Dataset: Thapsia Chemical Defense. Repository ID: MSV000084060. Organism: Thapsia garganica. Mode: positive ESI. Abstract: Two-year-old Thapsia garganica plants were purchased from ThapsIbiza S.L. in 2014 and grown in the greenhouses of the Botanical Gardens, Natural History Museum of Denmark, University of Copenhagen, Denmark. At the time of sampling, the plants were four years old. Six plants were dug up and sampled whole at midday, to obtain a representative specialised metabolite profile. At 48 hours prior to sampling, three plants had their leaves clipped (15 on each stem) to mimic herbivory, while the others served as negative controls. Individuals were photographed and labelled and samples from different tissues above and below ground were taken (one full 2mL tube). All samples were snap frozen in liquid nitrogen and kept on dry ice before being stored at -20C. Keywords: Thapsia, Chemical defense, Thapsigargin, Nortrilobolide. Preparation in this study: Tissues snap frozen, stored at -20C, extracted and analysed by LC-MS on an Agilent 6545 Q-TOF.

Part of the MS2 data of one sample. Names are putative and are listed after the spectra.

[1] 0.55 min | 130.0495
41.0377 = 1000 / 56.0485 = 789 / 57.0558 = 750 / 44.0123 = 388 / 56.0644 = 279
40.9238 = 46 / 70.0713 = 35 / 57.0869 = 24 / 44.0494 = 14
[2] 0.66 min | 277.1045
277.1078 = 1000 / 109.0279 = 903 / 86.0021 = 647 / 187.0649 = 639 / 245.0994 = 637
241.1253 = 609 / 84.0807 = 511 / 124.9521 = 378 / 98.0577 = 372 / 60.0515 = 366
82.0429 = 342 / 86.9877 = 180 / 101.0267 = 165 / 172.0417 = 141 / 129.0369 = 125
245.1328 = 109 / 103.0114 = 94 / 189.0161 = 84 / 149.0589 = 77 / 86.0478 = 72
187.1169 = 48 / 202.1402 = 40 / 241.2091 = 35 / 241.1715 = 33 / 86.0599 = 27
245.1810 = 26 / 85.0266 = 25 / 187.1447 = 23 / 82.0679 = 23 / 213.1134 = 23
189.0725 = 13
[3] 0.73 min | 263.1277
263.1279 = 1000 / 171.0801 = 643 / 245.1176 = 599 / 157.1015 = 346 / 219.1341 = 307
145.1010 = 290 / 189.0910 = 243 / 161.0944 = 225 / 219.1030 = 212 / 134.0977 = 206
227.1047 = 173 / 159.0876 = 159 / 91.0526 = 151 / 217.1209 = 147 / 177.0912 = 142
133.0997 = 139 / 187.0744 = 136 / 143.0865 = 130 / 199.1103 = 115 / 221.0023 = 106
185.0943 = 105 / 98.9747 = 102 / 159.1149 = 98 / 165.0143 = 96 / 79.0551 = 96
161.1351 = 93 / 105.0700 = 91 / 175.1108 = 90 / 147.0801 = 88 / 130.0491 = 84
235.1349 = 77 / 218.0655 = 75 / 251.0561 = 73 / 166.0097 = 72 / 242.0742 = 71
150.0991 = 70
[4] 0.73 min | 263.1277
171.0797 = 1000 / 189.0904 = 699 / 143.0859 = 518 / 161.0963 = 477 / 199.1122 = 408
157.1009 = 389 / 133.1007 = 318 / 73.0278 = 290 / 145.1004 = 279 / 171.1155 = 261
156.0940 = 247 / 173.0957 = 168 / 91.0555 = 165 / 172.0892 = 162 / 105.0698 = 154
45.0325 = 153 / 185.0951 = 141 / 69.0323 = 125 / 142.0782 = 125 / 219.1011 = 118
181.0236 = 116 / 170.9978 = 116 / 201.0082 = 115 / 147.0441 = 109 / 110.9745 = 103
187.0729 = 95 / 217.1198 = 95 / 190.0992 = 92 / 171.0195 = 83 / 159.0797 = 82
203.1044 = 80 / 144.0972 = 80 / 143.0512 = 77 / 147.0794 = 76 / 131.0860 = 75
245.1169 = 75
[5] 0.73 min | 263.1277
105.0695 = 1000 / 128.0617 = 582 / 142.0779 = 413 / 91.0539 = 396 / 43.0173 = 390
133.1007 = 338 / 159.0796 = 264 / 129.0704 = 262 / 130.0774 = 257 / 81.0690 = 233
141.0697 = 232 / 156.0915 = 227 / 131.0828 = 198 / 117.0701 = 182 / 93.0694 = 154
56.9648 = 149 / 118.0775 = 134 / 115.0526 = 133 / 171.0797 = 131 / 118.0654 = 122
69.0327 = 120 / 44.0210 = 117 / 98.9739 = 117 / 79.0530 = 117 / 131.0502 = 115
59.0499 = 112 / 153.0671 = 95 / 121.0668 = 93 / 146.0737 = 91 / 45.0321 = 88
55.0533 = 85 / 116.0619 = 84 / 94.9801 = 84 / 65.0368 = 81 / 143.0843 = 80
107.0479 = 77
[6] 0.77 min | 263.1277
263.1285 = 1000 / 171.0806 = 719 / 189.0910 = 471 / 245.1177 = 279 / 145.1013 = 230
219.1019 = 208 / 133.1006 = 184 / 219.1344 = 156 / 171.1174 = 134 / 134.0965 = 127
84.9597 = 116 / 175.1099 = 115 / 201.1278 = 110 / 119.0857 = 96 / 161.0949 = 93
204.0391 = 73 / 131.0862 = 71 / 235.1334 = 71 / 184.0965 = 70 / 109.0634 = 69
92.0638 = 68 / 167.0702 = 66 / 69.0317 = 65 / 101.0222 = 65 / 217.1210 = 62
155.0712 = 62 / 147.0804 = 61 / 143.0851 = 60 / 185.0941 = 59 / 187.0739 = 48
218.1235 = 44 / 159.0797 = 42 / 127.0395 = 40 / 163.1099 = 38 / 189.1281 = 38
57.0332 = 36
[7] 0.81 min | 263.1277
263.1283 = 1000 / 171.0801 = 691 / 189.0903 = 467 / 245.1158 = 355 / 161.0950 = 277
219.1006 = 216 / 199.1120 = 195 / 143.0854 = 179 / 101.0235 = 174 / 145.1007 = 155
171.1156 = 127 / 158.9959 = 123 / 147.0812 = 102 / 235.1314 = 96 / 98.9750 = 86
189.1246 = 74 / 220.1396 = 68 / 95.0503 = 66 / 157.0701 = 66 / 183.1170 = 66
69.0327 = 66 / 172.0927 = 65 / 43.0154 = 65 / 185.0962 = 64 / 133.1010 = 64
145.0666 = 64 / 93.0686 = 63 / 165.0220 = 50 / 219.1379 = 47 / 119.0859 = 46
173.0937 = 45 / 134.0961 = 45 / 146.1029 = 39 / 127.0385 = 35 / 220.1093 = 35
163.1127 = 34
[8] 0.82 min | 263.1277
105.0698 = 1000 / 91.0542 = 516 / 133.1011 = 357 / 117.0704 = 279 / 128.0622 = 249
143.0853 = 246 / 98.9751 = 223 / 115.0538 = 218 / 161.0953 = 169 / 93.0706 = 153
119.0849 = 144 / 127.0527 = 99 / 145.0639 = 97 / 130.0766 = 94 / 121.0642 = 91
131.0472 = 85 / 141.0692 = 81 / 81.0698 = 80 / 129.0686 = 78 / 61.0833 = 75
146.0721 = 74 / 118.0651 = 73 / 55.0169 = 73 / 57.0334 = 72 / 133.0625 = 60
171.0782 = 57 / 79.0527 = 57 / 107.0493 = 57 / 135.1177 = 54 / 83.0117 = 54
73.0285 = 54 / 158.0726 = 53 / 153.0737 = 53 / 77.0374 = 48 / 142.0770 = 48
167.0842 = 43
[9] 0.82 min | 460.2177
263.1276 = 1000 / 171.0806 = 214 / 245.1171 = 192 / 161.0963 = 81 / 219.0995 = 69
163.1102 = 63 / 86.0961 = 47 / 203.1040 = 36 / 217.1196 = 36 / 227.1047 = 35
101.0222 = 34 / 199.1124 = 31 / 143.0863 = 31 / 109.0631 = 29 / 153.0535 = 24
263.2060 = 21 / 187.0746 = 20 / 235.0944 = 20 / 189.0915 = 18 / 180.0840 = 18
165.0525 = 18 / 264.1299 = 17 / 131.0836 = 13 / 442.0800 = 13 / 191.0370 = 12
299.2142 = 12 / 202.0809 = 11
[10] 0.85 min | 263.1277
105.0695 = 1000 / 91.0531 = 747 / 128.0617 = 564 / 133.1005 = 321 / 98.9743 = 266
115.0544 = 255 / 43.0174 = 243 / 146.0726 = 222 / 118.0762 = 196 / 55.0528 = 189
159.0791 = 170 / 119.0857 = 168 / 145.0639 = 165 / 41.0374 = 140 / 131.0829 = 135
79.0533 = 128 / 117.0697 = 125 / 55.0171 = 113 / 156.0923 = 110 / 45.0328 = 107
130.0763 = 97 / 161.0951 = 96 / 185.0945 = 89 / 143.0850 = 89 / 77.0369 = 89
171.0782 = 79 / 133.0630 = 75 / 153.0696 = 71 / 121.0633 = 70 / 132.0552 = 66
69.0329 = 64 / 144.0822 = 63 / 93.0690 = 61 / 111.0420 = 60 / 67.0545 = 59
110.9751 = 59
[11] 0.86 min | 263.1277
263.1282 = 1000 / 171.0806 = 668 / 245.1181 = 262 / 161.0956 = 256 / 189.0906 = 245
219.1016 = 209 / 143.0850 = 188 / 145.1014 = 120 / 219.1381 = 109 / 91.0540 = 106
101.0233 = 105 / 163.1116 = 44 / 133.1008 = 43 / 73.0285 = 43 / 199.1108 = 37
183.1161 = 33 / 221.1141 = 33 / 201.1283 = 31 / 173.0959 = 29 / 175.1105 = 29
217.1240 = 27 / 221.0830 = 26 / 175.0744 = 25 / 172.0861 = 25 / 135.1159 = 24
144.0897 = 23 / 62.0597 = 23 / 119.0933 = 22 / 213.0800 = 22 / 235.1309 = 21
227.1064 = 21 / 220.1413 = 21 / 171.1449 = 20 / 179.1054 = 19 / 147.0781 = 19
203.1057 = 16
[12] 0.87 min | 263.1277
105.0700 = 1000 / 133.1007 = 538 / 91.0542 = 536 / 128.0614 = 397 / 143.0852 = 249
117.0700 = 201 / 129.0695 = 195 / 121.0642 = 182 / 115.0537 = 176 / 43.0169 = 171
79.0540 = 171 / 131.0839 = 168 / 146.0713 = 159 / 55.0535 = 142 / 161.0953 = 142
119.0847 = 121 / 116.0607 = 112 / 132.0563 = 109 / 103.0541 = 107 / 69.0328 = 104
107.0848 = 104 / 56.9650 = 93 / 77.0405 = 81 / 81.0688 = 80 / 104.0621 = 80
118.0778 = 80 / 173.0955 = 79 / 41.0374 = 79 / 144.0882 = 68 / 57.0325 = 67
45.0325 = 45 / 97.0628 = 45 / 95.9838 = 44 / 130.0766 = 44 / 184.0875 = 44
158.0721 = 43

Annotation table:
1 (130.0495): Best structure, with high confidence: Pyroglutamic acid, O=C1CCC(C(=O)O)N1 (C5H7NO3, [M+H]+). Confidence 0.97.
Fragment ions: 56.0485 = C3H6N+ loss of C2H2O3; 44.0123 = CH2NO+ loss of C4H6O2; 41.0377 = C3H5+ loss of C2H3NO3
Ranked candidates for C5H7NO3 [M+H]+: Pyroglutamic acid, O=C1CCC(C(=O)O)N1 (0.97); something else (0.03)
2 (277.1045): No annotation.
3 (263.1277): Composition C15H19O4+; not identified further.
Fragment ions: 263.1279 = C15H19O4+ (precursor); 245.1176 = C15H17O3+ loss of H2O; 227.1047 = C15H15O2+ loss of 2 H2O; 217.1209 = C14H17O2+ loss of CH2O2; 199.1103 = C14H15O+ loss of CH2O2 + H2O; 189.0910 = C12H13O2+ loss of C3H6O2; 187.0744 = C12H11O2+ loss of C3H8O2; 185.0943 = C13H13O+ loss of C2H6O3; 177.0912 = C11H13O2+ loss of C4H6O2; 175.1108 = C12H15O+ loss of C3H4O3; 171.0801 = C12H11O+ loss of C3H8O3; 157.1015 = C12H13+ loss of C3H6O4; 147.0801 = C10H11O+ loss of C5H8O3; 145.1010 = C11H13+ loss of C4H6O4; 133.0997 = C10H13+ loss of C5H6O4; 105.0700 = C8H9+ loss of C7H10O4; 79.0551 = C6H7+ loss of C9H12O4
4 (263.1277): Composition C15H19O4+; not identified further. Confidence 1.00.
Fragment ions: 245.1169 = C15H17O3+ loss of H2O; 219.1011 = C13H15O3+ loss of C2H4O; 199.1122 = C14H15O+ loss of CH2O2 + H2O; 189.0904 = C12H13O2+ loss of C3H6O2; 185.0951 = C13H13O+ loss of C2H6O3; 173.0957 = C12H13O+ loss of C3H6O3; 171.1155 = C13H15+ loss of C2H4O4; 171.0797 = C12H11O+ loss of C3H8O3; 161.0963 = C11H13O+ loss of C4H6O3; 159.0797 = C11H11O+ loss of C4H8O3; 157.1009 = C12H13+ loss of C3H6O4; 156.0940 = C12H12+•; 147.0794 = C10H11O+ loss of C5H8O3; 147.0441 = C9H7O2+ loss of C6H12O2; 145.1004 = C11H13+ loss of C4H6O4; 143.0859 = C11H11+ loss of C4H8O4; 142.0782 = C11H10+•; 133.1007 = C10H13+ loss of C5H6O4; 131.0860 = C10H11+ loss of C5H8O4; 105.0698 = C8H9+ loss of C7H10O4; 73.0278 = C3H5O2+ loss of C12H14O2; 69.0323 = C4H5O+ loss of C11H14O3; 45.0325 = C2H5O+
5 (263.1277): Ion C15H19O4+, likely [M+H]+ of C15H18O4; structure open.
Fragment ions: 171.0797 = C12H11O+ loss of C3H8O3; 159.0796 = C11H11O+ loss of C4H8O3; 143.0843 = C11H11+ loss of C4H8O4; 142.0779 = C11H10+•; 141.0697 = C11H9+ loss of C4H10O4; 133.1007 = C10H13+ loss of C5H6O4; 130.0774 = C10H10+•; 129.0704 = C10H9+ loss of C5H10O4; 128.0617 = C10H8+•; 118.0775 = C9H10+•; 117.0701 = C9H9+ loss of C6H10O4; 107.0479 = C7H7O+ loss of C8H12O3; 105.0695 = C8H9+ loss of C7H10O4; 93.0694 = C7H9+ loss of C8H10O4; 91.0539 = C7H7+ loss of C8H12O4; 81.0690 = C6H9+ loss of C9H10O4; 79.0530 = C6H7+ loss of C9H12O4; 69.0327 = C4H5O+ loss of C11H14O3; 59.0499 = C3H7O+; 55.0533 = C4H7+; 43.0173 = C2H3O+
6 (263.1277): Composition C15H19O4+; not identified further. Confidence 1.00.
Fragment ions: 263.1285 = C15H19O4+ (precursor); 245.1177 = C15H17O3+ loss of H2O; 235.1334 = C14H19O3+ loss of CO; 219.1019 = C13H15O3+ loss of C2H4O; 217.1210 = C14H17O2+ loss of CH2O2; 201.1278 = C14H17O+ loss of CH2O3; 189.1281 = C13H17O+ loss of C2H2O3; 189.0910 = C12H13O2+ loss of C3H6O2; 187.0739 = C12H11O2+ loss of C3H8O2; 171.1174 = C13H15+ loss of C2H4O4; 171.0806 = C12H11O+ loss of C3H8O3; 167.0702 = C9H11O3+ loss of C6H8O; 161.0949 = C11H13O+ loss of C4H6O3; 159.0797 = C11H11O+ loss of C4H8O3; 147.0804 = C10H11O+ loss of C5H8O3; 145.1013 = C11H13+ loss of C4H6O4; 143.0851 = C11H11+ loss of C4H8O4; 133.1006 = C10H13+ loss of C5H6O4; 131.0862 = C10H11+ loss of C5H8O4; 127.0395 = C6H7O3+ loss of C9H12O; 119.0857 = C9H11+ loss of C6H8O4; 109.0634 = C7H9O+ loss of C8H10O3; 101.0222 = C4H5O3+ loss of C11H14O; 57.0332 = C3H5O+
7 (263.1277): Composition C15H19O4+; not identified further. Confidence 1.00.
Fragment ions: 263.1283 = C15H19O4+ (precursor); 245.1158 = C15H17O3+ loss of H2O; 235.1314 = C14H19O3+ loss of CO; 219.1379 = C14H19O2+ loss of CO2; 219.1006 = C13H15O3+ loss of C2H4O; 199.1120 = C14H15O+ loss of CH2O2 + H2O; 189.0903 = C12H13O2+ loss of C3H6O2; 185.0962 = C13H13O+ loss of C2H6O3; 183.1170 = C14H15+ loss of CH4O4; 171.1156 = C13H15+ loss of C2H4O4; 171.0801 = C12H11O+ loss of C3H8O3; 161.0950 = C11H13O+ loss of C4H6O3; 147.0812 = C10H11O+ loss of C5H8O3; 145.1007 = C11H13+ loss of C4H6O4; 143.0854 = C11H11+ loss of C4H8O4; 133.1010 = C10H13+ loss of C5H6O4; 127.0385 = C6H7O3+ loss of C9H12O; 119.0859 = C9H11+ loss of C6H8O4; 101.0235 = C4H5O3+ loss of C11H14O; 93.0686 = C7H9+ loss of C8H10O4; 69.0327 = C4H5O+ loss of C11H14O3
8 (263.1277): Ion C15H19O4+, likely [M+H]+ of C15H18O4; structure open.
Fragment ions: 167.0842 = C13H11+ loss of C2H8O4; 161.0953 = C11H13O+ loss of C4H6O3; 145.0639 = C10H9O+ loss of C5H10O3; 143.0853 = C11H11+ loss of C4H8O4; 141.0692 = C11H9+ loss of C4H10O4; 133.1011 = C10H13+ loss of C5H6O4; 129.0686 = C10H9+ loss of C5H10O4; 128.0622 = C10H8+•; 121.0642 = C8H9O+ loss of C7H10O3; 119.0849 = C9H11+ loss of C6H8O4; 117.0704 = C9H9+ loss of C6H10O4; 115.0538 = C9H7+ loss of C6H12O4; 107.0493 = C7H7O+ loss of C8H12O3; 105.0698 = C8H9+ loss of C7H10O4; 93.0706 = C7H9+ loss of C8H10O4; 91.0542 = C7H7+ loss of C8H12O4; 83.0117 = C4H3O2+ loss of C11H16O2; 81.0698 = C6H9+ loss of C9H10O4; 77.0374 = C6H5+ loss of C9H14O4; 73.0285 = C3H5O2+ loss of C12H14O2; 57.0334 = C3H5O+; 55.0169 = C3H3O+
9 (460.2177): Ion C21H34NO10+, likely [M+NH4]+ of C21H30O10; structure open.
Fragment ions: 263.1276 = C15H19O4+ loss of C6H15NO6; 245.1171 = C15H17O3+; 219.0995 = C13H15O3+; 171.0806 = C12H11O+; 163.1102 = C11H15O+; 161.0963 = C11H13O+
10 (263.1277): Composition C15H19O4+; not identified further. Confidence 1.00.
Fragment ions: 185.0945 = C13H13O+ loss of C2H6O3; 161.0951 = C11H13O+ loss of C4H6O3; 159.0791 = C11H11O+ loss of C4H8O3; 156.0923 = C12H12+•; 153.0696 = C12H9+ loss of C3H10O4; 146.0726 = C10H10O+•; 145.0639 = C10H9O+ loss of C5H10O3; 143.0850 = C11H11+ loss of C4H8O4; 133.1005 = C10H13+ loss of C5H6O4; 128.0617 = C10H8+•; 121.0633 = C8H9O+ loss of C7H10O3; 119.0857 = C9H11+ loss of C6H8O4; 118.0762 = C9H10+•; 117.0697 = C9H9+ loss of C6H10O4; 115.0544 = C9H7+ loss of C6H12O4; 105.0695 = C8H9+ loss of C7H10O4; 93.0690 = C7H9+ loss of C8H10O4; 91.0531 = C7H7+ loss of C8H12O4; 79.0533 = C6H7+ loss of C9H12O4; 69.0329 = C4H5O+ loss of C11H14O3; 67.0545 = C5H7+ loss of C10H12O4; 55.0171 = C3H3O+; 45.0328 = C2H5O+; 43.0174 = C2H3O+; 41.0374 = C3H5+
11 (263.1277): Composition C15H19O4+; not identified further.
Fragment ions: 263.1282 = C15H19O4+ (precursor); 245.1181 = C15H17O3+ loss of H2O; 219.1381 = C14H19O2+ loss of CO2; 219.1016 = C13H15O3+ loss of C2H4O; 201.1283 = C14H17O+ loss of CH2O3; 199.1108 = C14H15O+ loss of CH2O2 + H2O; 189.0906 = C12H13O2+ loss of C3H6O2; 183.1161 = C14H15+ loss of CH4O4; 175.1105 = C12H15O+ loss of C3H4O3; 173.0959 = C12H13O+ loss of C3H6O3; 171.0806 = C12H11O+ loss of C3H8O3; 163.1116 = C11H15O+ loss of C4H4O3; 161.0956 = C11H13O+ loss of C4H6O3; 145.1014 = C11H13+ loss of C4H6O4; 143.0850 = C11H11+ loss of C4H8O4; 133.1008 = C10H13+ loss of C5H6O4; 101.0233 = C4H5O3+ loss of C11H14O; 91.0540 = C7H7+ loss of C8H12O4; 73.0285 = C3H5O2+ loss of C12H14O2
12 (263.1277): Composition C15H19O4+; not identified further.
Fragment ions: 173.0955 = C12H13O+ loss of C3H6O3; 161.0953 = C11H13O+ loss of C4H6O3; 146.0713 = C10H10O+•; 143.0852 = C11H11+ loss of C4H8O4; 133.1007 = C10H13+ loss of C5H6O4; 132.0563 = C9H8O+•; 129.0695 = C10H9+ loss of C5H10O4; 128.0614 = C10H8+•; 121.0642 = C8H9O+ loss of C7H10O3; 119.0847 = C9H11+ loss of C6H8O4; 117.0700 = C9H9+ loss of C6H10O4; 116.0607 = C9H8+•; 115.0537 = C9H7+ loss of C6H12O4; 107.0848 = C8H11+ loss of C7H8O4; 105.0700 = C8H9+ loss of C7H10O4; 103.0541 = C8H7+ loss of C7H12O4; 91.0542 = C7H7+ loss of C8H12O4; 81.0688 = C6H9+ loss of C9H10O4; 79.0540 = C6H7+ loss of C9H12O4; 69.0328 = C4H5O+ loss of C11H14O3; 57.0325 = C3H5O+; 55.0535 = C4H7+; 45.0325 = C2H5O+; 43.0169 = C2H3O+; 41.0374 = C3H5+
